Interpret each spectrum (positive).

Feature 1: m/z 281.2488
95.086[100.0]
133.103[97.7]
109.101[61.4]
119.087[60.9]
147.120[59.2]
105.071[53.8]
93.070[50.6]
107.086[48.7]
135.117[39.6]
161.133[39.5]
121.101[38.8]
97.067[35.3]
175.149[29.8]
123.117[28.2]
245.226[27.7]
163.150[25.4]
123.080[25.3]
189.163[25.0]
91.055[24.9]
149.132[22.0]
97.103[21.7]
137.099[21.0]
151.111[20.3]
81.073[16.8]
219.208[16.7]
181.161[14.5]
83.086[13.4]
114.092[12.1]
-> Ion formula C18H33O2+; adduct and structure open. Likely class: Fatty Acyls. (p = 1.00). Retention time: 473 s.
Annotated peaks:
- 83.086 = C6H11+
- 91.055 = C7H7+
- 93.070 = C7H9+
- 95.086 = C7H11+
- 97.103 = C7H13+
- 105.071 = C8H9+
- 107.086 = C8H11+
- 109.101 = C8H13+
- 119.087 = C9H11+
- 121.101 = C9H13+
- 123.080 = C8H11O+
- 123.117 = C9H15+
- 133.103 = C10H13+
- 135.117 = C10H15+
- 149.132 = C11H17+
- 151.111 = C10H15O+
- 163.150 = C12H19+
- 245.226 = C18H29+ (2 H2O lost)

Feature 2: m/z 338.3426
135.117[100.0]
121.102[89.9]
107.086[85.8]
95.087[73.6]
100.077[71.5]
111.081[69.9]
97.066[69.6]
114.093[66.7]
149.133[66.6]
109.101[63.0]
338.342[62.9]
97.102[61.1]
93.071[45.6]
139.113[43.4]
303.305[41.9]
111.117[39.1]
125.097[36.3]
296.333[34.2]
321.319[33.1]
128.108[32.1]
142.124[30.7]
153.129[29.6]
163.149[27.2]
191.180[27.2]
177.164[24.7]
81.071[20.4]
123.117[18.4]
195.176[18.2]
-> [M+H]+ of C22H43NO. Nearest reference: FA 22:1 amide; the fit is partial. Double-bond position and branching are not determined. Compound class: fatty acid amide. Retention time: 546 s.
Annotated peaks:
- 95.087 = C7H11+
- 97.102 = C7H13+
- 100.077 = C5H10NO+
- 107.086 = C8H11+
- 109.101 = C8H13+
- 111.117 = C8H15+
- 114.093 = C6H12NO+
- 121.102 = C9H13+
- 123.117 = C9H15+
- 125.097 = C8H13O+
- 128.108 = C7H14NO+
- 135.117 = C10H15+
- 139.113 = C9H15O+
- 142.124 = C8H16NO+
- 149.133 = C11H17+
- 153.129 = C10H17O+
- 163.149 = C12H19+
- 177.164 = C13H21+
- 296.333 = C20H42N+ (C2H2O lost)
- 303.305 = C22H39+ (H2O + NH3 lost)
- 338.342 = precursor

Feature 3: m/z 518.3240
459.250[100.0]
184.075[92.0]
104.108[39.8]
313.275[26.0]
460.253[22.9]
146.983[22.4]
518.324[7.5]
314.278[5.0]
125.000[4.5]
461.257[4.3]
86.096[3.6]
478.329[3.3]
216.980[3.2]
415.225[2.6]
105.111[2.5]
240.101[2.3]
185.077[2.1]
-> Level 3: C24H50NO7P | [M+Na]+ | LPC 16:0 or isomer. Belongs to lysophosphatidylcholine. Retention time: 396 s.
Annotated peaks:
- 86.096 = C5H12N+
- 104.108 = C5H14NO+
- 146.983 = C2H5NaO4P+
- 313.275 = C19H37O3+
- 415.225 = C19H37NaO6P+
- 459.250 = C21H41NaO7P+ (C3H9N lost)
- 518.324 = precursor

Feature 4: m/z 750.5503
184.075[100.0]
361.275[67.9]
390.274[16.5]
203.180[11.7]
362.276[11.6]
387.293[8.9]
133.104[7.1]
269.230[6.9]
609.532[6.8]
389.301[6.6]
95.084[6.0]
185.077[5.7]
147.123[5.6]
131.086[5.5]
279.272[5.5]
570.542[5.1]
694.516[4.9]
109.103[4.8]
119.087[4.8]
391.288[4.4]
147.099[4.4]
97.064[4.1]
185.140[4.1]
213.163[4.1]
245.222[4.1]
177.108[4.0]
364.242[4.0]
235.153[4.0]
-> Ion formula C43H77NO7P+; adduct and structure open. Likely class: Glycerophospholipids. (p = 0.99). Retention time: 430 s.
Annotated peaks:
- 97.064 = C6H9O+
- 109.103 = C8H13+
- 119.087 = C9H11+
- 131.086 = C10H11+
- 203.180 = C15H23+
- 213.163 = C16H21+
- 279.272 = C19H35O+
- 361.275 = C23H37O3+
- 609.532 = C41H69O3+
- 694.516 = C40H73NO6P+ (C3H4O lost)

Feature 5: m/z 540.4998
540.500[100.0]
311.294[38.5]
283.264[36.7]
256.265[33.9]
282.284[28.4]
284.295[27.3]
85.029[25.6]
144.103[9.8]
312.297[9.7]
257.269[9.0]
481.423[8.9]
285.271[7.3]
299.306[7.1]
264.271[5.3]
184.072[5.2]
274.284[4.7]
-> Fragments are those of a acylcarnitine. Mass fits CAR 26:0, C33H65NO4, as [M+H]+. Branching and the place of the chain on the backbone are not determined. Retention time: 563 s.
Annotated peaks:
- 85.029 = C4H5O2+
- 144.103 = C7H14NO2+
- 256.265 = C16H34NO+
- 264.271 = C18H34N+
- 283.264 = C18H35O2+
- 284.295 = C18H38NO+
- 311.294 = C20H39O2+
- 481.423 = C30H57O4+ (C3H9N lost)
- 540.500 = precursor

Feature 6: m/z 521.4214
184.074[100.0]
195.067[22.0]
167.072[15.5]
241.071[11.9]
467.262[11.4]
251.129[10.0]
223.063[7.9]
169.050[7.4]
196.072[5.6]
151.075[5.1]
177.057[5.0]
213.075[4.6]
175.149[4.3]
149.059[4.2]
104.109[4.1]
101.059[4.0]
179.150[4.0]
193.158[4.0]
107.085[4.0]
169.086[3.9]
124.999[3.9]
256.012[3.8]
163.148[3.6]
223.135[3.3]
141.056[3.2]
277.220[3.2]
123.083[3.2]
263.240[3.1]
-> Unassigned. Retention time: 498 s.

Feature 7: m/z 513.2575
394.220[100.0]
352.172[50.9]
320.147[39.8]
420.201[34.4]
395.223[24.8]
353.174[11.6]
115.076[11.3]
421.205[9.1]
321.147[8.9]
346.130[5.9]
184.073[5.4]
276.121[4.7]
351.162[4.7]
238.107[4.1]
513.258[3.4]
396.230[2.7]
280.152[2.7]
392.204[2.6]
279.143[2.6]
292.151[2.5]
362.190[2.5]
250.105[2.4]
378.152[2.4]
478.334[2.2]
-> Likely formula C32H33FN2O3 ([M+H]+, ion C32H34FN2O3+). Likely class: Pyrroles. (p = 0.97). Retention time: 430 s.
Ranked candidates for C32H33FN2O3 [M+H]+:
- 22% COC(=O)CCCCn1c(-c2ccc(F)cc2)c(-c2ccccc2)c(C(=O)Nc2ccccc2)c1C(C)C (in silico)
- 78% other
Annotated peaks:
- 115.076 = C6H11O2+
- 276.121 = C19H15FN+
- 513.258 = precursor

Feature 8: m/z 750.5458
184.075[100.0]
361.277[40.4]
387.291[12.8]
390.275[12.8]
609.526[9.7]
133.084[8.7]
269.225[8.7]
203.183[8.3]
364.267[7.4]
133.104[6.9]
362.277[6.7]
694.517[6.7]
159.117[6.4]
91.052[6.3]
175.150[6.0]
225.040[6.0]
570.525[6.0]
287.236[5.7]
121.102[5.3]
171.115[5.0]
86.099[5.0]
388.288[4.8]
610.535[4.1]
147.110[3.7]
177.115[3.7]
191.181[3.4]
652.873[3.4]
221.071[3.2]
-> Ion formula C43H77NO7P+; adduct and structure open. Likely class: Glycerophospholipids. (p = 0.99). Retention time: 421 s.
Annotated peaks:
- 121.102 = C9H13+
- 159.117 = C12H15+
- 175.150 = C13H19+
- 269.225 = C20H29+
- 287.236 = C20H31O+
- 361.277 = C23H37O3+
- 387.291 = C25H39O3+
- 388.288 = C24H38NO3+
- 390.275 = C20H41NO4P+
- 570.525 = C38H68NO2+
- 609.526 = C41H69O3+
- 610.535 = C37H73NO3P+
- 694.517 = C40H73NO6P+ (C3H4O lost)

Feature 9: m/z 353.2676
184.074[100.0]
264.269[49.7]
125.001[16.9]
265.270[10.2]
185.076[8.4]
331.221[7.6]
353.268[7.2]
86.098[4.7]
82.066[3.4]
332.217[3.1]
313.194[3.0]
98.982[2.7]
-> Unassigned. Retention time: 469 s.

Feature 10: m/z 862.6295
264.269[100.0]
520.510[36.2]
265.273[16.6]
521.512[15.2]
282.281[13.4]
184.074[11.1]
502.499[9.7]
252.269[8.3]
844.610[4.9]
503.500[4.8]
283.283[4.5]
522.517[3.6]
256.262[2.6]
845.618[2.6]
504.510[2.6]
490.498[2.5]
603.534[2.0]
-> Hex2Cer 18:1;O2/16:0, C46H87NO13, [M+H]+ (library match). Belongs to dihexosylceramide. Retention time: 559 s.
Annotated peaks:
- 252.269 = C17H34N+
- 256.262 = C16H34NO+
- 264.269 = C18H34N+
- 282.281 = C18H36NO+
- 490.498 = C33H64NO+
- 502.499 = C34H64NO+
- 520.510 = C34H66NO2+

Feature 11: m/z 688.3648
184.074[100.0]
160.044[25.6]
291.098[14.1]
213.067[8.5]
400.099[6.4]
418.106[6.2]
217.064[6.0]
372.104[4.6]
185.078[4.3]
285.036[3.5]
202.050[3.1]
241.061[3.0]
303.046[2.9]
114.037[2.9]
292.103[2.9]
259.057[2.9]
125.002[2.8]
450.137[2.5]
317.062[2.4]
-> Unassigned. Retention time: 528 s.

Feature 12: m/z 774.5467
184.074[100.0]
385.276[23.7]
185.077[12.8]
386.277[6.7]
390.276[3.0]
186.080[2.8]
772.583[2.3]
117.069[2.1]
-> Ion formula C45H77NO7P+; adduct and structure open. Likely class: Glycerophospholipids. (p = 0.99). Retention time: 572 s.
Annotated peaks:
- 184.074 = C5H15NO4P+

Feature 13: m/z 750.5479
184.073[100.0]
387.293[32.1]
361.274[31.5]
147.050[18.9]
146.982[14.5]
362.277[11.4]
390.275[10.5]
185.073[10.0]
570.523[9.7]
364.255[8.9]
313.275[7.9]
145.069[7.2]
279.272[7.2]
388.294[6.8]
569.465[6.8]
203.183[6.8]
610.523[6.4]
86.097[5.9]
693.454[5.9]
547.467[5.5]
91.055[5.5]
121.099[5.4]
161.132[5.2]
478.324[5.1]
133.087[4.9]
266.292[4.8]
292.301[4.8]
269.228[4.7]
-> Ion formula C43H77NO7P+; adduct and structure open. Likely class: Glycerophospholipids. (p = 0.99). Retention time: 485 s.
Annotated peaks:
- 86.097 = C5H12N+
- 91.055 = C7H7+
- 161.132 = C12H17+
- 184.073 = C5H15NO4P+
- 269.228 = C20H29+
- 279.272 = C19H35O+
- 292.301 = C20H38N+
- 313.275 = C19H37O3+
- 361.274 = C23H37O3+
- 390.275 = C20H41NO4P+

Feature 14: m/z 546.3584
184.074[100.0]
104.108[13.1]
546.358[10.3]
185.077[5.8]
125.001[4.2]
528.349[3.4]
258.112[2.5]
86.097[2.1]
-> lysophosphatidylcholine; LPC 20:3; C28H52NO7P; [M+H]+. The chain is known only by its carbons and double bonds. Retention time: 393 s.
Annotated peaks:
- 104.108 = C5H14NO+
- 125.001 = C2H6O4P+
- 184.074 = C5H15NO4P+
- 546.358 = precursor

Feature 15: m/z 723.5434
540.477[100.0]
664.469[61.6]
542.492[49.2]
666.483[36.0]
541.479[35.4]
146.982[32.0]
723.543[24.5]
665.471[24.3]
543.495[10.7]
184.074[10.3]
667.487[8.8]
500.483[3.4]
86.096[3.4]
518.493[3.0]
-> Likely formula C39H77N2O6P ([M+Na]+, ion C39H77N2NaO6P+). (p = 0.93). Retention time: 502 s.
Annotated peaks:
- 146.982 = C2H5NaO4P+
- 664.469 = C36H68NNaO6P+ (C3H9N lost)
- 666.483 = C36H70NNaO6P+ (C3H7N lost)
- 723.543 = precursor

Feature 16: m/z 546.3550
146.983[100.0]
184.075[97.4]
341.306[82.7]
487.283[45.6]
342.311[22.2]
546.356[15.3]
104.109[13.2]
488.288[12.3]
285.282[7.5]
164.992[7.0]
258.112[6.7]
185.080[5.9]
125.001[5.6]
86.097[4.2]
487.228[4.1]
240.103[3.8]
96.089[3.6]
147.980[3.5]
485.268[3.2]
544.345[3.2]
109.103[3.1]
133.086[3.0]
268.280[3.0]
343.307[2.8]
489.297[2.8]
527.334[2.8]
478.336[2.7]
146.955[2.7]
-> Ion formula C26H54NNaO7P+; adduct and structure open. Likely class: Glycerophospholipids. (p = 1.00). Retention time: 428 s.
Annotated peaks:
- 86.097 = C5H12N+
- 146.983 = C2H5NaO4P+
- 164.992 = C2H7NaO5P+
- 285.282 = C18H37O2+
- 341.306 = C21H41O3+
- 487.283 = C23H45NaO7P+ (C3H9N lost)
- 546.356 = precursor

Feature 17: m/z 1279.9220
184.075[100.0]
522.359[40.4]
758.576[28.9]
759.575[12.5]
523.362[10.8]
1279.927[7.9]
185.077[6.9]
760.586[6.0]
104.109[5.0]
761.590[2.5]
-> No confident match or formula. Retention time: 406 s.

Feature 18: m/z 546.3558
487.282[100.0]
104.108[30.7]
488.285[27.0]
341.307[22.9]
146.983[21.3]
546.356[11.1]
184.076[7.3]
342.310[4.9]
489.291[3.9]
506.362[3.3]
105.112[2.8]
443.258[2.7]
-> C26H54NO7P, seen as [M+Na]+: LPC 18:0. Branching and the place of the chain on the backbone are not determined. Belongs to lysophosphatidylcholine. Retention time: 435 s.
Annotated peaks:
- 104.108 = C5H14NO+
- 146.983 = C2H5NaO4P+
- 341.307 = C21H41O3+
- 487.282 = C23H45NaO7P+ (C3H9N lost)
- 546.356 = precursor

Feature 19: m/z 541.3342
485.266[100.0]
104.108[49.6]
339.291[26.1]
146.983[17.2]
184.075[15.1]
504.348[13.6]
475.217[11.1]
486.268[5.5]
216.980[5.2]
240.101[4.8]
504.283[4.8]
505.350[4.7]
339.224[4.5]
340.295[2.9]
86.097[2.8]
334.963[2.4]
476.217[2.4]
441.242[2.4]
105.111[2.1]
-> Unassigned. Retention time: 403 s.

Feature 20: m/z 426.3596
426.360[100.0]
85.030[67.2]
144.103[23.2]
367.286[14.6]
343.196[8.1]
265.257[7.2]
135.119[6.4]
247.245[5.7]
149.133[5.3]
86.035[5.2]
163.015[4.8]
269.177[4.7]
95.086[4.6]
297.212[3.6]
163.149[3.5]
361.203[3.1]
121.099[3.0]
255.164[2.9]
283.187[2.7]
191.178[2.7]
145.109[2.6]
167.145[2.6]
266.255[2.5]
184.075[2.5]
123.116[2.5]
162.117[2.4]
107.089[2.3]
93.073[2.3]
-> Lipid: CAR 18:1 (C25H47NO4, [M+H]+). The chain is known only by its carbons and double bonds. Retention time: 412 s.
Annotated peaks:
- 85.030 = C4H5O2+
- 95.086 = C7H11+
- 144.103 = C7H14NO2+
- 149.133 = C11H17+
- 163.149 = C12H19+
- 247.245 = C18H31+
- 269.177 = C15H25O4+
- 367.286 = C22H39O4+ (C3H9N lost)
- 426.360 = precursor

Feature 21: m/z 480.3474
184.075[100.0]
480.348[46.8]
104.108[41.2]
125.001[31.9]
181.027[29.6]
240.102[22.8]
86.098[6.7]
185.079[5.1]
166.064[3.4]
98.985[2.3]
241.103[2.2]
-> Ion formula C24H51NO6P+; adduct and structure open. Likely class: Glycerophospholipids. (p = 1.00). Retention time: 406 s.
Annotated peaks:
- 86.098 = C5H12N+
- 104.108 = C5H14NO+
- 125.001 = C2H6O4P+
- 480.348 = precursor

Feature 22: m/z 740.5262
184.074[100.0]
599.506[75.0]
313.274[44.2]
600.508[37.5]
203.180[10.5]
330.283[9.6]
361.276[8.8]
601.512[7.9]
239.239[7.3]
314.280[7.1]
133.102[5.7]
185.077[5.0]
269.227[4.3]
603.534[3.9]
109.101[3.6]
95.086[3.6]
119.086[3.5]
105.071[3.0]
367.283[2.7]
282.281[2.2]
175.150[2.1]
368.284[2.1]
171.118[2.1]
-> Ion formula C41H75NO8P+; adduct and structure open. Likely class: Glycerophospholipids. (p = 1.00). Retention time: 554 s.
Annotated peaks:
- 133.102 = C10H13+
- 184.074 = C5H15NO4P+
- 203.180 = C15H23+
- 239.239 = C16H31O+
- 269.227 = C20H29+
- 313.274 = C19H37O3+
- 330.283 = C22H36NO+
- 361.276 = C23H37O3+
- 599.506 = C39H67O4+

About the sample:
Species: Homo sapiens
Mass spectrometer: maXis
Study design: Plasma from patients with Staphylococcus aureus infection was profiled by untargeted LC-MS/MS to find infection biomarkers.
Material: plasma
Title: S aureus infection biomarkers
